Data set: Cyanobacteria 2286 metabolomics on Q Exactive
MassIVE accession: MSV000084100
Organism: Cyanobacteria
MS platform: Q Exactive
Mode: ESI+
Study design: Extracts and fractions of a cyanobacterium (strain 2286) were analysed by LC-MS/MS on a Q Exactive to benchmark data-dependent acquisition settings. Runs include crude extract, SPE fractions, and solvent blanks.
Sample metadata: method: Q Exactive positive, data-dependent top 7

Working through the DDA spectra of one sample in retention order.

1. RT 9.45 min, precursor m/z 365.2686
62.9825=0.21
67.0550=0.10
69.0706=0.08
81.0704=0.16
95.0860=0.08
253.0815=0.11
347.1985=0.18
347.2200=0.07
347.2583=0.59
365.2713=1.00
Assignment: The ion is C22H37O4+.
Peaks:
  m/z 67.0550 C5H7+
  m/z 69.0706 C5H9+
  m/z 81.0704 C6H9+
  m/z 95.0860 C7H11+
  m/z 347.2583 C22H35O3+
  m/z 365.2713 C22H37O4+ (precursor)

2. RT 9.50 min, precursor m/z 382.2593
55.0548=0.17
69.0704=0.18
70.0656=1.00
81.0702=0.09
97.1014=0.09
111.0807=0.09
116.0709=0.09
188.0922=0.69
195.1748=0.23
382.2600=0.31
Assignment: Tentative composition C21H36NO5+.
Peaks:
  m/z 55.0548 C4H7+
  m/z 69.0704 C5H9+
  m/z 70.0656 C4H8N+
  m/z 81.0702 C6H9+
  m/z 97.1014 C7H13+
  m/z 111.0807 C7H11O+
  m/z 116.0709 C5H10NO2+
  m/z 188.0922 C8H14NO4+
  m/z 195.1748 C13H23O+
  m/z 382.2600 C21H36NO5+ (precursor)

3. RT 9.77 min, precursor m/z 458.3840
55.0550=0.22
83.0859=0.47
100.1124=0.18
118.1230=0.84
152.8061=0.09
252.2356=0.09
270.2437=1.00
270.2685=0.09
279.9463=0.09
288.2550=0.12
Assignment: C26H52NO5+; most likely C26H51NO5 as [M+H]+. No structure assigned. Class: Fatty Acyls.
Peaks:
  m/z 55.0550 C4H7+
  m/z 83.0859 C6H11+
  m/z 100.1124 C6H14N+
  m/z 118.1230 C6H16NO+
  m/z 270.2437 C16H32NO2+
  m/z 288.2550 C16H34NO3+
